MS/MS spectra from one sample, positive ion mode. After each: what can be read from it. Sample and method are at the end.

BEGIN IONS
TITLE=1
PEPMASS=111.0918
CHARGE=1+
55.0182 1
55.0546 5 C4H7+ loss of C2H4N2
67.0544 1 C5H7+ loss of CH4N2
68.9972 1
69.0337 1
69.0449 1 C3H5N2+ loss of C3H6
69.0700 2 C5H9+ loss of CH2N2
70.0653 5 C4H8N+ loss of C2H3N
78.9945 1
83.0493 3
83.0606 4 C4H7N2+ loss of C2H4
83.0857 1
91.0543 1
93.0701 3
95.0493 1
96.0684 3
97.0079 2
111.0919 100 C6H11N2+ (precursor)
END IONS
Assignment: Composition C6H11N2+; not identified further. Confidence 1.00. RT = 3.6 min

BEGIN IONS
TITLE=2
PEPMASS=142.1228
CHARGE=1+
55.0546 2 C4H7+ loss of C4H9NO
56.9694 2
58.0654 6 C3H8N+ loss of C5H8O
60.0447 3 C2H6NO+ loss of C6H10
69.0699 2 C5H9+ loss of C3H7NO
72.0699 2
82.9074 2
83.0857 4 C6H11+ loss of C2H5NO
84.0810 5 C5H10N+ loss of C3H6O
99.0807 4 C6H11O+ loss of C2H5N
114.0299 3
124.1122 2 C8H14N+ loss of H2O
137.1323 2
142.1229 100 C8H16NO+ (precursor)
END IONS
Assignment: Composition C8H16NO+; not identified further. Confidence 0.98. RT = 3.8 min

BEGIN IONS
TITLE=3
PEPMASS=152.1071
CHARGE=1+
104.9636 4
105.9637 3
107.0857 4
110.0603 2
124.1124 100 C8H14N+ loss of CO
152.1073 99 C9H14NO+ (precursor)
END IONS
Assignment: Composition C9H14NO+; not identified further. Confidence 0.99. RT = 3.9 min

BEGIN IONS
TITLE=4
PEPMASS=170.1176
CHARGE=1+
58.0655 2 C3H8N+
72.0809 12 C4H10N+ loss of C5H6O2
84.0810 23 C5H10N+ loss of C4H6O2
92.0496 8 C6H6N+ loss of C3H10O2
93.0573 5 C6H7N+•
94.0653 2 C6H8N+ loss of C3H8O2
98.0967 2 C6H12N+ loss of C3H4O2
110.0966 3 C7H12N+ loss of C2H4O2
112.0759 45 C6H10NO+ loss of C3H6O
112.1122 6 C7H14N+ loss of C2H2O2
113.0600 2 C6H9O2+ loss of C3H7N
125.0157 5
129.9860 2
138.0918 2
152.0710 2
152.1073 35 C9H14NO+ loss of H2O
153.0913 3 C9H13O2+ loss of NH3
170.1178 100 C9H16NO2+ (precursor)
END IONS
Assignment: C9H16NO2+; most likely C9H15NO2 as [M+H]+. No structure assigned. Confidence 0.85. RT = 3.9 min

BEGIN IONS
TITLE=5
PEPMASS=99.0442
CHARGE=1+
53.0389 18 C4H5+ loss of CH2O2
55.0182 3
56.0498 6
57.0337 9 C3H5O+ loss of C2H2O
58.0655 4
62.9293 4
71.0493 100 C4H7O+ loss of CO
79.0544 21
81.0337 14 C5H5O+ loss of H2O
81.0700 33
83.0307 3
99.0443 95 C5H7O2+ (precursor)
END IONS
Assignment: Composition C5H7O2+; not identified further. Confidence 1.00. RT = 4.5 min.
Structure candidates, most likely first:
- 30% Levulinic acid, CC(=O)CCC(=O)O as [M+H-H2O]+
- 5% 2-methylbut-2-enedial, CC(C=O)=CC=O as [M+H]+
- 3% alpha-Angelica lactone, CC1=CCC(=O)O1 as [M+H]+
- 62% other

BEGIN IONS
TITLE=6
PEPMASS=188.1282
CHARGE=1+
58.0654 22 C3H8N+
69.0336 9 C4H5O+
81.9451 2
84.0809 53 C5H10N+
102.0915 100 C5H12NO+ loss of C4H6O2
116.9662 5
117.9661 3
130.9819 3
131.9820 3
143.0706 18 C7H11O3+ loss of C2H7N
144.9975 5
145.9969 8
170.1178 11 C9H16NO2+ loss of H2O
172.9928 3
173.0838 8
173.9921 15
188.1283 95 C9H18NO3+ (precursor)
END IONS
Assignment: C9H18NO3+; most likely C9H17NO3 as [M+H]+. No structure assigned. Confidence 0.98. RT = 4.6 min

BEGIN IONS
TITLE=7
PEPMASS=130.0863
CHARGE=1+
56.0498 2
57.0702 3
70.0653 4
84.0445 6 C4H6NO+ loss of C2H6O
84.0809 3
86.0060 3
88.0758 100 C4H10NO+ loss of C2H2O
112.0758 5 C6H10NO+ loss of H2O
130.0865 41 C6H12NO2+ (precursor)
END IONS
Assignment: C6H12NO2+; most likely C6H11NO2 as [M+H]+. No structure assigned. Confidence 0.72. RT = 4.8 min

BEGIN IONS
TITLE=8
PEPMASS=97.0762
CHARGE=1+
54.0342 3
55.0182 3
55.0545 2
67.0544 3
69.0337 2
69.0450 3
69.0701 4
70.0653 100 C4H8N+ loss of HCN
79.0544 7
97.0763 45 C5H9N2+ (precursor)
END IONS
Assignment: C5H9N2+; most likely C5H8N2 as [M+H]+. No structure assigned. Confidence 0.92. RT = 5.3 min.
Structure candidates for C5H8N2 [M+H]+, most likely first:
- 30% pyrrolidine-2-carbonitrile, N#CC1CCCN1
- 70% other

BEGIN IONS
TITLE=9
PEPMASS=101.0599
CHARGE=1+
55.0545 100 C4H7+ loss of CH2O2
56.0578 7
57.0338 15 C3H5O+ loss of C2H4O
58.0290 18
59.0324 10
59.0494 74 C3H7O+ loss of C2H2O
69.0337 9 C4H5O+ loss of CH4O
70.0370 14
74.9341 6
83.0492 25 C5H7O+ loss of H2O
83.0541 6
83.0685 8
84.0890 12
END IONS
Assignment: Composition C5H9O2+; not identified further. Possibly formed in the source. Confidence 1.00. RT = 5.3 min

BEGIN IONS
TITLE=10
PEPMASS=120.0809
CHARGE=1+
55.9347 3
65.0388 6 C5H5+ loss of C3H5N
72.9373 1
90.9479 1
91.0544 3 C7H7+ loss of CH3N
92.0496 9 C6H6N+ loss of C2H4
92.0577 5
93.0701 6 C7H9+ loss of HCN
95.0494 1
102.0916 1
103.0544 18 C8H7+ loss of NH3
104.9638 1
120.0810 100 C8H10N+ (precursor)
END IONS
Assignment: Composition C8H10N+; not identified further. Possibly formed in the source. Confidence 1.00. RT = 6.3 min

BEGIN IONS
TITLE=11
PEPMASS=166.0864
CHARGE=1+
104.9636 3
105.9640 3
107.0606 2
120.0810 100 C8H10N+ phenylalanine immonium
131.0496 4
138.0917 3
148.0759 4 C9H10NO+ loss of H2O
148.1126 2
149.0598 3
166.0866 45 C9H12NO2+ (precursor)
END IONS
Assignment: C9H11NO2, seen as [M+H]+; assigned to Phenylalanine, NC(Cc1ccccc1)C(=O)O. Class: Carboxylic acids and derivatives. Confidence 0.92. RT = 6.3 min.
Structure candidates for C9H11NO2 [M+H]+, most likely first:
- 92% Phenylalanine, NC(Cc1ccccc1)C(=O)O
- 8% other

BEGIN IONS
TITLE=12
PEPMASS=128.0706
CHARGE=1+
55.0545 2 C4H7+ loss of C2H3NO2
58.0290 1 C2H4NO+ loss of C4H6O
60.0447 1 C2H6NO+ loss of C4H4O
67.0542 1
69.0336 21 C4H5O+ loss of C2H5NO
71.0493 7 C4H7O+ loss of C2H3NO
72.0446 4 C3H6NO+ loss of C3H4O
82.0653 12 C5H8N+ loss of CH2O2
83.0857 6
84.0446 1
86.0601 1 C4H8NO+ loss of C2H2O
99.0681 1
100.0759 20 C5H10NO+ loss of CO
105.9175 1
110.0602 6 C6H8NO+ loss of H2O
110.0965 1
128.0707 100 C6H10NO2+ (precursor)
END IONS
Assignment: C6H10NO2+; most likely C6H9NO2 as [M+H]+. No structure assigned. Confidence 0.86. RT = 6.8 min

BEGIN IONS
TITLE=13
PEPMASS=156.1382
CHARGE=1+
57.0701 6 C4H9+ loss of C5H9NO
58.0654 80 C3H8N+ loss of C6H10O
59.0495 4 C3H7O+ loss of C6H11N
69.0701 7 C5H9+ loss of C4H9NO
82.0653 46 C5H8N+ loss of C4H10O
83.0493 6 C5H7O+ loss of C4H11N
96.0446 3
98.0967 33 C6H12N+ loss of C3H6O
110.0718 8
110.0967 4
111.0806 4
121.1013 4 C9H13+ loss of H2O + NH3
124.0760 4
129.9859 6
138.0919 10
138.1280 100 C9H16N+ loss of H2O
139.0760 5
156.1386 79 C9H18NO+ (precursor)
END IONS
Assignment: C9H18NO+; most likely C9H17NO as [M+H]+. No structure assigned. Confidence 0.93. RT = 7.1 min.
Structure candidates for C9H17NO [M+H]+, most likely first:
- 20% Triacetonamine, CC1(C)CC(=O)CC(C)(C)N1
- 80% other

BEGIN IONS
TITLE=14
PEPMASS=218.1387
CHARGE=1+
56.0498 3
58.0654 3
69.0336 25 C4H5O+
70.0652 12 C4H8N+
72.0809 8 C4H10N+
74.0602 2
84.0809 3
88.0759 19 C4H10NO+
96.0808 6 C6H10N+
114.0915 22 C6H12NO+
127.0755 20 C7H11O2+ loss of C3H9NO2
132.1021 70 C6H14NO2+ loss of C4H6O2
143.0706 20 C7H11O3+ loss of C3H9NO
155.0708 3
156.0739 11
174.0847 3
200.1284 100 C10H18NO3+ loss of H2O
218.1387 26 C10H20NO4+ (precursor)
END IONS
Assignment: Composition C10H20NO4+; not identified further. Confidence 1.00. RT = 8.0 min

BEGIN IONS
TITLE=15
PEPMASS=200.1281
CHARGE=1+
56.0498 2 C3H6N+
69.0337 13 C4H5O+
70.0653 5 C4H8N+
72.0810 1 C4H10N+
74.0965 2 C4H12N+
75.0998 1
88.0760 2 C4H10NO+
96.0810 3 C6H10N+
102.0552 1 C4H8NO2+ loss of C6H10O
110.0965 1 C7H12N+ loss of C3H6O3
114.0916 8 C6H12NO+ loss of C4H6O2
126.0915 2 C7H12NO+ loss of C3H6O2
127.0756 1 C7H11O2+ loss of C3H7NO
142.0865 1 C7H12NO2+ loss of C3H6O
143.0705 3 C7H11O3+ loss of C3H7N
182.1179 3 C10H16NO2+ loss of H2O
186.0244 1
200.1285 100 C10H18NO3+ (precursor)
END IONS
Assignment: Composition C10H18NO3+; not identified further. Confidence 0.99. RT = 8.4 min

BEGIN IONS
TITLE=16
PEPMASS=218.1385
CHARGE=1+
56.0498 4 C3H6N+
69.0336 34 C4H5O+
70.0654 18 C4H8N+
72.0810 10 C4H10N+
84.0810 5 C5H10N+
88.0759 31 C4H10NO+
96.0811 8 C6H10N+
112.0477 7
114.0916 33 C6H12NO+
127.0756 32 C7H11O2+ loss of C3H9NO2
132.1021 100 C6H14NO2+ loss of C4H6O2
143.0706 32 C7H11O3+ loss of C3H9NO
155.0708 7 C8H11O3+ loss of C2H9NO
156.0739 30
158.0169 13
174.0844 6
200.1284 98 C10H18NO3+ loss of H2O
218.1392 39 C10H20NO4+ (precursor)
END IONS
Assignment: Composition C10H20NO4+; not identified further. Confidence 1.00. RT = 8.6 min

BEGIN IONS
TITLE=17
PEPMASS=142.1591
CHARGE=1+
55.0545 1 C4H7+ loss of C5H13N
57.0701 2 C4H9+ loss of C5H11N
58.0654 6 C3H8N+ loss of C6H12
60.0446 1
69.0700 13 C5H9+ loss of C4H11N
81.0700 1
83.0856 3 C6H11+ loss of C3H9N
98.0964 1
114.0915 1
124.1117 1
125.1325 2 C9H17+ loss of NH3
142.1592 100 C9H20N+ (precursor)
END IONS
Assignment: Composition C9H20N+; not identified further. Confidence 1.00. RT = 8.8 min

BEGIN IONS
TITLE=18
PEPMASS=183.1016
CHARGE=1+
95.0493 17 C6H7O+ loss of C4H8O2
95.0857 22 C7H11+ loss of C3H4O3
99.0442 21 C5H7O2+ loss of C5H8O
105.0337 26 C7H5O+ loss of C3H10O2
109.1013 26 C8H13+ loss of C2H2O3
119.0856 14 C9H11+ loss of CH2O2 + H2O
123.0441 22 C7H7O2+ loss of C3H8O
123.0807 37 C8H11O+ loss of C2H4O2
135.0496 18
137.0963 32 C9H13O+ loss of CH2O2
141.0912 15 C8H13O2+ loss of C2H2O
144.9977 30
150.9513 18
155.0856 35
165.0914 41 C10H13O2+ loss of H2O
168.0932 17
171.0131 18
183.1017 100 C10H15O3+ (precursor)
END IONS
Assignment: Composition C10H15O3+; not identified further. Confidence 0.99. RT = 9.0 min

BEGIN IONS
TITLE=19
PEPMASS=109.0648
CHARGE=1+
53.0389 3 C4H5+ loss of C3H4O
55.0546 5 C4H7+ loss of C3H2O
65.0388 3 C5H5+ loss of C2H4O
67.0544 65 C5H7+ loss of C2H2O
69.0701 3
72.9372 3
79.0544 14 C6H7+ loss of CH2O
81.0336 4 C5H5O+ loss of C2H4
81.0700 43 C6H9+ loss of CO
90.9479 2
91.0545 8 C7H7+ loss of H2O
94.0415 18 C6H6O+•
95.0493 3 C6H7O+ loss of CH2
107.0493 5
107.0858 2
109.0650 100 C7H9O+ (precursor)
END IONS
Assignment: Composition C7H9O+; not identified further. Confidence 1.00. RT = 9.2 min

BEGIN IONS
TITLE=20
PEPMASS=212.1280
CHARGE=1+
83.0855 4 C6H11+
84.0446 3
94.0652 2
112.0759 19 C6H10NO+
126.0915 8 C7H12NO+ loss of C4H6O2
152.1074 13 C9H14NO+ loss of C2H4O2
154.0865 100 C8H12NO2+ loss of C3H6O
166.1230 9 C10H16NO+ loss of CH2O2
176.1073 4 C11H14NO+ loss of 2 H2O
194.1179 29 C11H16NO2+ loss of H2O
212.1284 66 C11H18NO3+ (precursor)
END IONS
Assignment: Composition C11H18NO3+; not identified further. Confidence 0.99. RT = 9.3 min

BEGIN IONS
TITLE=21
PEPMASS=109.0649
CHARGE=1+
53.0389 4 C4H5+ loss of C3H4O
55.0546 6 C4H7+ loss of C3H2O
58.9329 2
65.0388 2
67.0544 69 C5H7+ loss of C2H2O
69.0700 3
72.9372 2
79.0544 14 C6H7+ loss of CH2O
81.0336 3
81.0701 41 C6H9+ loss of CO
91.0545 7 C7H7+ loss of H2O
94.0415 16 C6H6O+•
95.0495 4 C6H7O+ loss of CH2
105.0450 2
107.0493 3
107.0859 2
109.0651 100 C7H9O+ (precursor)
END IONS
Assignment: Composition C7H9O+; not identified further. Confidence 1.00. RT = 9.7 min

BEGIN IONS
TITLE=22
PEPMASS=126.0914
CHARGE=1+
55.0545 3 C4H7+ loss of C3H5NO
56.0498 2 C3H6N+ loss of C4H6O
58.0290 5 C2H4NO+ loss of C5H8
67.0544 4 C5H7+ loss of C2H5NO
69.0700 3 C5H9+ loss of C2H3NO
70.0653 4 C4H8N+ loss of C3H4O
79.0543 2 C6H7+ loss of CH5NO
81.0700 4 C6H9+ loss of CH3NO
84.0810 3 C5H10N+ loss of C2H2O
85.0649 3 C5H9O+ loss of C2H3N
95.0495 2 C6H7O+ loss of CH5N
97.0651 2 C6H9O+ loss of CH3N
98.0602 3 C5H8NO+ loss of C2H4
98.0966 34 C6H12N+ loss of CO
108.0809 4 C7H10N+ loss of H2O
109.0650 4 C7H9O+ loss of NH3
111.0678 1
126.0916 100 C7H12NO+ (precursor)
END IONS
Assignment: Composition C7H12NO+; not identified further. Confidence 1.00. RT = 10.0 min

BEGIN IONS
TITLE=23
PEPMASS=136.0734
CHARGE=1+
58.0290 5 C2H4NO+ loss of C6H6
91.0544 18 C7H7+ loss of CH3NO
94.0653 4 C6H8N+ loss of C2H2O
108.0446 4 C6H6NO+ loss of C2H4
108.0809 11 C7H10N+ loss of CO
109.0109 4
118.0653 7 C8H8N+ loss of H2O
121.0887 6
136.0760 100 C8H10NO+ (precursor)
END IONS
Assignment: Composition C8H10NO+; not identified further. Confidence 0.92. RT = 10.1 min

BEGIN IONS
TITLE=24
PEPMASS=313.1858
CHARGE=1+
57.0338 44 C3H5O+
59.0495 8 C3H7O+
79.8714 2
87.0443 3
89.0599 81 C4H9O2+
101.0599 100 C5H9O2+
107.0705 7 C4H11O3+
119.0704 3
133.0860 12 C6H13O3+
145.0862 30 C7H13O3+
151.0965 2
163.0970 6 C7H15O4+
207.1236 4
295.2426 3
299.0614 14
299.1057 8
299.1338 7
END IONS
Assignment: C13H29O8+; most likely C13H28O8 as [M+H]+. No structure assigned. Confidence 0.99. RT = 10.1 min.
Structure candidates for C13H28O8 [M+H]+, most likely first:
- 13% OCCOCCOCCOCC(O)COCCOCCO (in silico)
- 8% OCCOCCOCCOCC(CO)OCCOCCO
- 4% OCCOCCOCC(COCCO)OCCOCCO
- 3% pentaerythritol ethoxylate (3/4 EO/OH), OCCOCC(COCCO)(COCCO)COCCO
- 72% other

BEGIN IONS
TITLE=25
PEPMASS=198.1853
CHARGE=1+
83.0857 2
85.0650 5 C5H9O+
116.1071 2
140.0730 3
140.1436 97 C9H18N+ loss of C3H6O
198.1855 100 C12H24NO+ (precursor)
END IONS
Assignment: C12H24NO+; most likely C12H23NO as [M+H]+. No structure assigned. Confidence 0.85. RT = 10.1 min

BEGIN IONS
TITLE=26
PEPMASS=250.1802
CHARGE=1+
58.0654 3 C3H8N+
91.0544 46 C7H7+
158.1179 31 C8H16NO2+ loss of C7H8
232.1782 1
250.1803 100 C15H24NO2+ (precursor)
END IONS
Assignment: C15H24NO2+; most likely C15H24NO2 as [M]+. No structure assigned. Class: Benzene and substituted derivatives. Confidence 0.91. RT = 10.4 min.
Structure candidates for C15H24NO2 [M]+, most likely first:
- 23% C[N+](C)(CCCCCC(=O)O)Cc1ccccc1 (in silico)
- 77% other

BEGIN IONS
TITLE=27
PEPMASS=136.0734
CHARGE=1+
58.0291 3 C2H4NO+ loss of C6H6
67.0544 4 C5H7+ loss of C3H3NO
81.0700 6 C6H9+ loss of C2HNO
91.0543 18 C7H7+ loss of CH3NO
93.0574 11 C6H7N+•
94.0653 8 C6H8N+ loss of C2H2O
95.0493 4 C6H7O+ loss of C2H3N
105.0336 4 C7H5O+ loss of CH5N
108.0810 15 C7H10N+ loss of CO
109.0108 5
118.0652 7 C8H8N+ loss of H2O
121.0887 5
136.0759 100 C8H10NO+ (precursor)
END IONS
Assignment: Composition C8H10NO+; not identified further. Confidence 0.92. RT = 10.4 min

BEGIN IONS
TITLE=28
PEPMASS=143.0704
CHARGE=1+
55.0545 3
57.0338 40 C3H5O+ loss of C4H6O2
59.0494 10 C3H7O+ loss of C4H4O2
68.9604 2
69.0337 100 C4H5O+ loss of C3H6O2
71.0492 7 C4H7O+ loss of C3H4O2
83.0858 4
87.0442 26 C4H7O2+ loss of C3H4O
97.0649 4 C6H9O+ loss of CH2O2
97.1015 4
99.9697 2
100.1123 3
115.0544 4
128.0622 71
135.0626 3
143.0704 45 C7H11O3+ (precursor)
END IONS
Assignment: Composition C7H11O3+; not identified further. Confidence 0.97. RT = 10.5 min.
Structure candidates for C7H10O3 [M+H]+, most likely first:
- 16% Glycidyl methacrylate, C=C(C)C(=O)OCC1CO1
- 3% 4-hydroxybut-2-ynyl propanoate, CCC(=O)OCC#CCO
- 81% other

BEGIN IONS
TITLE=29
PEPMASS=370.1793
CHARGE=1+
112.1122 32 C7H14N+ from *CC1CCCN1CC
129.1385 2
155.1180 3
242.0483 78 C10H12NO4S+ from *C(=O)c1cc(S(=O)(=O)CC)c(N)cc1OC
370.1797 100 C17H28N3O4S+ (precursor)
END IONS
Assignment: C17H27N3O4S, seen as [M+H]+; assigned to Amisulpride, CCN1CCCC1CNC(=O)c1cc(S(=O)(=O)CC)c(N)cc1OC. Class: Benzene and substituted derivatives. Confidence 0.97. RT = 10.7 min.
Structure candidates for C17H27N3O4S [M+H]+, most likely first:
- 97% Amisulpride, CCN1CCCC1CNC(=O)c1cc(S(=O)(=O)CC)c(N)cc1OC
- 3% other

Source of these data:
Instrument: Q Exactive HF
Method: LC-HRMS Q Exactive HF, positive mode
Setting: river, Luxembourg monitoring
Extract: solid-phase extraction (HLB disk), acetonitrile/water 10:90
Material: river surface water
Data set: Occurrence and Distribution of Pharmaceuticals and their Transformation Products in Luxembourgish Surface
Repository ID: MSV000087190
